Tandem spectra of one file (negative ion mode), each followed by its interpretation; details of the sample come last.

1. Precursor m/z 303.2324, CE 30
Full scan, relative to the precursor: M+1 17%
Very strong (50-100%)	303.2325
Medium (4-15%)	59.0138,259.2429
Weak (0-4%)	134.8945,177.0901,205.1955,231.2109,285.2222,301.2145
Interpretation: Ion C20H31O2-, likely [M-H]- of C20H32O2; structure open. Class: Fatty Acyls. Retention time: 402 s.
Assigned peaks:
m/z 303.2325 C20H31O2- (precursor)
m/z 285.2222 C20H29O-
m/z 259.2429 C19H31-
m/z 231.2109 C17H27-
m/z 205.1955 C15H25-
m/z 59.0138 C2H3O2-

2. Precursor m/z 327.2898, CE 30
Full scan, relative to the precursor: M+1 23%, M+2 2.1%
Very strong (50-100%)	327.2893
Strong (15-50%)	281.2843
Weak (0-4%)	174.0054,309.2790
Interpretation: Ion formula C20H39O3-; adduct and structure open. Retention time: 402 s.
Assigned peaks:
m/z 327.2893 C20H39O3- (precursor)
m/z 281.2843 C19H37O-

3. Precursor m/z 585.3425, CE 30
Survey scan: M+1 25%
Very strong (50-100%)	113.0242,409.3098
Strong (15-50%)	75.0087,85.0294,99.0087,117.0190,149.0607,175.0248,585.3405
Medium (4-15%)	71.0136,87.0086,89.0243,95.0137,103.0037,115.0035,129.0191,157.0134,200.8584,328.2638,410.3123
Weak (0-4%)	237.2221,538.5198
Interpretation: Ion C34H49O8-, likely [M-H]- of C34H50O8; structure open. Retention time: 404 s.
Assigned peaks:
m/z 585.3405 C34H49O8- (precursor)
m/z 409.3098 C28H41O2-
m/z 175.0248 C6H7O6-
m/z 157.0134 C6H5O5-
m/z 149.0607 C9H9O2-
m/z 129.0191 C5H5O4-
m/z 117.0190 C4H5O4-
m/z 115.0035 C4H3O4-
m/z 113.0242 C5H5O3-
m/z 103.0037 C3H3O4-
m/z 99.0087 C4H3O3-
m/z 95.0137 C5H3O2-
m/z 89.0243 C3H5O3-
m/z 87.0086 C3H3O3-
m/z 85.0294 C4H5O2-
m/z 75.0087 C2H3O3-
m/z 71.0136 C3H3O2-

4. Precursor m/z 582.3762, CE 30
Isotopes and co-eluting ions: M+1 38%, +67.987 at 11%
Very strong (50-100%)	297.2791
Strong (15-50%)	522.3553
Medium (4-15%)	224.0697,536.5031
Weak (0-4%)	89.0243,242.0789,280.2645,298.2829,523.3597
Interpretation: lysophosphatidylcholine; LPC 19:0; C27H56NO7P; [M+HCOO]-. Retention time: 405 s.
Assigned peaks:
m/z 522.3553 C26H53NO7P-
m/z 297.2791 C19H37O2-
m/z 224.0697 C7H15NO5P-

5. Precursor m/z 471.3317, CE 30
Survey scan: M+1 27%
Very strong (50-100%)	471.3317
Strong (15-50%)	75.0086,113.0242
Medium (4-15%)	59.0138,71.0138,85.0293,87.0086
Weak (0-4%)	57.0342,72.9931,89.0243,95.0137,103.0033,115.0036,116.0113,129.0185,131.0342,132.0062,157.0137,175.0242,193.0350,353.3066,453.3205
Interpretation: Best ion formula, uncertain: C26H47O7-. Retention time: 407 s.
Assigned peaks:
m/z 471.3317 C26H47O7- (precursor)
m/z 453.3205 C26H45O6-
m/z 193.0350 C6H9O7-
m/z 175.0242 C6H7O6-
m/z 157.0137 C6H5O5-
m/z 129.0185 C5H5O4-
m/z 115.0036 C4H3O4-
m/z 113.0242 C5H5O3-
m/z 103.0033 C3H3O4-
m/z 89.0243 C3H5O3-
m/z 87.0086 C3H3O3-
m/z 85.0293 C4H5O2-
m/z 75.0086 C2H3O3-
m/z 72.9931 C2HO3-
m/z 71.0138 C3H3O2-
m/z 59.0138 C2H3O2-
m/z 57.0342 C3H5O-

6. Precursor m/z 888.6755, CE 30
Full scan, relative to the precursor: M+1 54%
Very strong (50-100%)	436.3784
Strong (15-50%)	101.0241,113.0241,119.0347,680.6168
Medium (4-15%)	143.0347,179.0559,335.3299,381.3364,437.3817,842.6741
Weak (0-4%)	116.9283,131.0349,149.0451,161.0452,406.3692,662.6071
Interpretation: Ion formula C49H94NO12-; adduct and structure open. Retention time: 408 s.
Assigned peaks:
m/z 680.6168 C42H82NO5-
m/z 436.3784 C27H50NO3-
m/z 381.3364 C24H45O3-
m/z 179.0559 C6H11O6-
m/z 143.0347 C6H7O4-
m/z 119.0347 C4H7O4-
m/z 113.0241 C5H5O3-
m/z 101.0241 C4H5O3-

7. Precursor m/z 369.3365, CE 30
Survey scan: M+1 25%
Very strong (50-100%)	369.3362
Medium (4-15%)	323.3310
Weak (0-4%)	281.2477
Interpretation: Ion formula C23H45O3-; adduct and structure open. Class: Fatty Acyls. Retention time: 408 s.
Assigned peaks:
m/z 369.3362 C23H45O3- (precursor)
m/z 323.3310 C22H43O-
m/z 281.2477 C18H33O2-

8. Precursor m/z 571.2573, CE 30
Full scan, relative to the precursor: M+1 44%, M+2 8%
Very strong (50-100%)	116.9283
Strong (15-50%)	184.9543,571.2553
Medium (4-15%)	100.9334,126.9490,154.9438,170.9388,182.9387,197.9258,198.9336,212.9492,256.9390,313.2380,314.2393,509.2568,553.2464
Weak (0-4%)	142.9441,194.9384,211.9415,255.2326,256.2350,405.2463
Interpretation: Unassigned. Retention time: 409 s.

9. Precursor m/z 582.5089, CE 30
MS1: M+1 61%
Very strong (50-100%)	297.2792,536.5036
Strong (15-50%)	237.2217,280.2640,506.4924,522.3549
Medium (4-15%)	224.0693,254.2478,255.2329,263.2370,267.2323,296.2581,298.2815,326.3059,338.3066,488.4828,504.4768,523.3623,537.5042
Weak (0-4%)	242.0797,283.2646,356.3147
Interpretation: Ion formula C35H68NO5-; adduct and structure open. Class: Sphingolipids. Retention time: 409 s.
Assigned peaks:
m/z 536.5036 C34H66NO3-
m/z 506.4924 C33H64NO2-
m/z 504.4768 C33H62NO2-
m/z 488.4828 C33H62NO-
m/z 338.3066 C21H40NO2-
m/z 326.3059 C20H40NO2-
m/z 297.2792 C19H37O2-
m/z 296.2581 C18H34NO2-
m/z 280.2640 C18H34NO-
m/z 267.2323 C17H31O2-
m/z 263.2370 C18H31O-
m/z 255.2329 C16H31O2-
m/z 254.2478 C16H32NO-
m/z 237.2217 C16H29O-

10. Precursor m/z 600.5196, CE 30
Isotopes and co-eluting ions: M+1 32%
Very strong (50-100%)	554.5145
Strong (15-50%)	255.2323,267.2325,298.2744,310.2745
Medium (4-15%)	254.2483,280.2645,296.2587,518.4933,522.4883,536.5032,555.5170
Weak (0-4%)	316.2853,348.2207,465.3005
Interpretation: Ion formula C35H70NO6-; adduct and structure open. Class: Sphingolipids. Retention time: 409 s.
Assigned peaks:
m/z 554.5145 C34H68NO4-
m/z 536.5032 C34H66NO3-
m/z 522.4883 C33H64NO3-
m/z 518.4933 C34H64NO2-
m/z 310.2745 C19H36NO2-
m/z 298.2744 C18H36NO2-
m/z 296.2587 C18H34NO2-
m/z 280.2645 C18H34NO-
m/z 267.2325 C17H31O2-
m/z 255.2323 C16H31O2-
m/z 254.2483 C16H32NO-

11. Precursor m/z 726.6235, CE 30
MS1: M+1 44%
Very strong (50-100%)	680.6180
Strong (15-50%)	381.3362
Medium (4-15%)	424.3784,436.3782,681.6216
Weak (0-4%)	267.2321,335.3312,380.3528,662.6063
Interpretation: Ion formula C43H84NO7-; adduct and structure open. Class: Sphingolipids. Retention time: 409 s.
Assigned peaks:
m/z 680.6180 C42H82NO5-
m/z 436.3782 C27H50NO3-
m/z 424.3784 C26H50NO3-
m/z 381.3362 C24H45O3-

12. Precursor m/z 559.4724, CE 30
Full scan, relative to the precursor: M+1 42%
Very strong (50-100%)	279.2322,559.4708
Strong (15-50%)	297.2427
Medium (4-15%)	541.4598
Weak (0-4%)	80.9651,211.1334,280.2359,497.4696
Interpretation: Ion formula C36H63O4-; adduct and structure open. Class: Fatty Acyls. Retention time: 410 s.
Assigned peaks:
m/z 559.4708 C36H63O4- (precursor)
m/z 297.2427 C18H33O3-
m/z 279.2322 C18H31O2-

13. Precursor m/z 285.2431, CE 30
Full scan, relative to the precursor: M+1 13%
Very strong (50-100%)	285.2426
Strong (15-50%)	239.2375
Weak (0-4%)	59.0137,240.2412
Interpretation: Ion formula C17H33O3-; adduct and structure open. Class: Fatty Acyls. Retention time: 410 s.
Assigned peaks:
m/z 285.2426 C17H33O3- (precursor)
m/z 239.2375 C16H31O-

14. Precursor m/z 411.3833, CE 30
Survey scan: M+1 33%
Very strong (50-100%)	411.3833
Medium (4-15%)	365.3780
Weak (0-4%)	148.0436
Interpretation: Ion formula C26H51O3-; adduct and structure open. Class: Fatty Acyls. Retention time: 410 s.
Assigned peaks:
m/z 411.3833 C26H51O3- (precursor)
m/z 365.3780 C25H49O-

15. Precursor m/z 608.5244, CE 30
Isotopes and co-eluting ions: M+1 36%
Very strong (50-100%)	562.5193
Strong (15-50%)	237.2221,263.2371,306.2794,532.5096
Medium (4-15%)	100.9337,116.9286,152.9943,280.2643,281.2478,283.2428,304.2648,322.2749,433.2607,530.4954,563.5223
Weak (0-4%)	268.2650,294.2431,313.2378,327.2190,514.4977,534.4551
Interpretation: Ion formula C37H70NO5-; adduct and structure open. Class: Sphingolipids. Retention time: 410 s.
Assigned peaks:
m/z 562.5193 C36H68NO3-
m/z 532.5096 C35H66NO2-
m/z 322.2749 C20H36NO2-
m/z 306.2794 C20H36NO-
m/z 304.2648 C20H34NO-
m/z 283.2428 C21H31-
m/z 281.2478 C18H33O2-
m/z 280.2643 C18H34NO-
m/z 263.2371 C18H31O-
m/z 237.2221 C16H29O-

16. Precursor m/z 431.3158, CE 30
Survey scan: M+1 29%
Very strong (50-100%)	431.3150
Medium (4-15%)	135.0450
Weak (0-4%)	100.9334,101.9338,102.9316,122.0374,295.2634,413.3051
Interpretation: Ion formula C27H43O4-; adduct and structure open. Retention time: 410 s.
Assigned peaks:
m/z 431.3150 C27H43O4- (precursor)
m/z 413.3051 C27H41O3-
m/z 295.2634 C19H35O2-
m/z 135.0450 C8H7O2-
m/z 122.0374 C7H6O2-•

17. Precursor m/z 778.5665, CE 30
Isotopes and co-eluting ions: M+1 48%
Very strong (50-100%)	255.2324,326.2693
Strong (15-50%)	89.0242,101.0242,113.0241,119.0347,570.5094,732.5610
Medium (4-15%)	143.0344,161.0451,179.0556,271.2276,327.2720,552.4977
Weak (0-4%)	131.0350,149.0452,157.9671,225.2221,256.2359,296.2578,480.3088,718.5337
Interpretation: Ion formula C41H80NO12-; adduct and structure open. Retention time: 411 s.
Assigned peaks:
m/z 732.5610 C40H78NO10-
m/z 570.5094 C34H68NO5-
m/z 552.4977 C34H66NO4-
m/z 326.2693 C19H36NO3-
m/z 271.2276 C16H31O3-
m/z 255.2324 C16H31O2-
m/z 179.0556 C6H11O6-
m/z 161.0451 C6H9O5-
m/z 143.0344 C6H7O4-
m/z 119.0347 C4H7O4-
m/z 113.0241 C5H5O3-
m/z 101.0242 C4H5O3-
m/z 89.0242 C3H5O3-

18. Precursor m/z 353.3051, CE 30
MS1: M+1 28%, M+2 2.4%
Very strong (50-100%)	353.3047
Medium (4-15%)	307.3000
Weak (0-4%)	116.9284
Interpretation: Ion formula C22H41O3-; adduct and structure open. Class: Fatty Acyls. Retention time: 411 s.
Assigned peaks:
m/z 353.3047 C22H41O3- (precursor)
m/z 307.3000 C21H39O-

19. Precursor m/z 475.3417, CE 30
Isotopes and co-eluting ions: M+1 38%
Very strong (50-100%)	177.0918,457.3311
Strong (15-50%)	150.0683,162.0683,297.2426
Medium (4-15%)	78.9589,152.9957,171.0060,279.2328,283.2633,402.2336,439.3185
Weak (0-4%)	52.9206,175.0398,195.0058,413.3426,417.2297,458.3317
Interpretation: Ion formula C29H47O5-; adduct and structure open. Class: Prenol lipids. Retention time: 411 s.
Assigned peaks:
m/z 457.3311 C29H45O4-
m/z 297.2426 C18H33O3-
m/z 283.2633 C18H35O2-
m/z 279.2328 C18H31O2-
m/z 177.0918 C11H13O2-
m/z 162.0683 C10H10O2-•
m/z 150.0683 C9H10O2-•

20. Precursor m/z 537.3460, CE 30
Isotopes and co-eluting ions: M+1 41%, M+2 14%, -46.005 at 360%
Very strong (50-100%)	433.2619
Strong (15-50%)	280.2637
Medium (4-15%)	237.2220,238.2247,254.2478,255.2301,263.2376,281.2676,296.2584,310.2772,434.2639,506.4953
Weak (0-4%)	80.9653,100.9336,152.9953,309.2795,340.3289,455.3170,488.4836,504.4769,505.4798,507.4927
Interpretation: No confident match or formula. Retention time: 412 s.

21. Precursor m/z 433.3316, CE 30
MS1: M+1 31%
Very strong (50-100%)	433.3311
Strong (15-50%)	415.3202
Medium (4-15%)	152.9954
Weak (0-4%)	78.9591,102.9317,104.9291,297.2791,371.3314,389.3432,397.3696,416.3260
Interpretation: Ion C27H45O4-, likely [M-H]- of C27H46O4; structure open. Retention time: 412 s.
Assigned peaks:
m/z 433.3311 C27H45O4- (precursor)
m/z 415.3202 C27H43O3-
m/z 371.3314 C26H43O-
m/z 297.2791 C19H37O2-

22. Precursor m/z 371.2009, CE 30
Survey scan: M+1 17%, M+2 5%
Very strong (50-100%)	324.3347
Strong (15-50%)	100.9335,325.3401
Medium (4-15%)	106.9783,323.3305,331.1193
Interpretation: Unknown. Retention time: 414 s.

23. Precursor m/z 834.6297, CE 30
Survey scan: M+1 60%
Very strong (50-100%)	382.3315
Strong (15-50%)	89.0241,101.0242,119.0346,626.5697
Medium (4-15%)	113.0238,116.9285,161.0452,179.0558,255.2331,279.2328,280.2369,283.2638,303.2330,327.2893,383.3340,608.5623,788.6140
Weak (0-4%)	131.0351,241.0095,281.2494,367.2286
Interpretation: Ion C45H88NO12-, likely [M+HCOO]- of C44H87NO10; structure open. Retention time: 419 s.
Assigned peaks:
m/z 608.5623 C38H74NO4-
m/z 382.3315 C23H44NO3-
m/z 327.2893 C20H39O3-
m/z 303.2330 C20H31O2-
m/z 283.2638 C18H35O2-
m/z 279.2328 C18H31O2-
m/z 255.2331 C16H31O2-
m/z 179.0558 C6H11O6-
m/z 161.0452 C6H9O5-
m/z 119.0346 C4H7O4-
m/z 113.0238 C5H5O3-
m/z 101.0242 C4H5O3-
m/z 89.0241 C3H5O3-

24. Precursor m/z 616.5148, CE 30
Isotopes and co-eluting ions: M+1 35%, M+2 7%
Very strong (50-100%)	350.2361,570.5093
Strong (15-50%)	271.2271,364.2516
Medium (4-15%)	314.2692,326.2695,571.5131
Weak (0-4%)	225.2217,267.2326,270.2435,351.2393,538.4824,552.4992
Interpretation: Ion formula C35H70NO7-; adduct and structure open. Retention time: 421 s.
Assigned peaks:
m/z 570.5093 C34H68NO5-
m/z 326.2695 C19H36NO3-
m/z 314.2692 C18H36NO3-
m/z 271.2271 C16H31O3-

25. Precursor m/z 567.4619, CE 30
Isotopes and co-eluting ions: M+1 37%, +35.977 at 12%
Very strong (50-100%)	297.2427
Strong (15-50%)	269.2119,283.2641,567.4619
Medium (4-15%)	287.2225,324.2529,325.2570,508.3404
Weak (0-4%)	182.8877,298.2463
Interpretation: Ion formula C34H63O6-; adduct and structure open. Retention time: 422 s.
Assigned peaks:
m/z 567.4619 C34H63O6- (precursor)
m/z 297.2427 C18H33O3-
m/z 287.2225 C16H31O4-
m/z 283.2641 C18H35O2-
m/z 269.2119 C16H29O3-

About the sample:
Species: Mus musculus
Mass spectrometer: Thermo Orbitrap Exploris 120
Study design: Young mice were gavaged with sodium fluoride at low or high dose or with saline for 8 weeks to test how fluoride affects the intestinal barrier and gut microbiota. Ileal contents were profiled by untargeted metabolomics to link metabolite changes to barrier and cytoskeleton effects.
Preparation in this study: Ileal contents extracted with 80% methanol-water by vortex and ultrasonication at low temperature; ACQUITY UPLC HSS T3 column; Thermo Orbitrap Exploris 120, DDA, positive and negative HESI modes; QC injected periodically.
Run details: extract: 80% methanol-water; strain: C57BL/6J; time: 8 weeks; material: ileal contents; treatment: saline control (gavage); dose: 0 mg/kg
Study: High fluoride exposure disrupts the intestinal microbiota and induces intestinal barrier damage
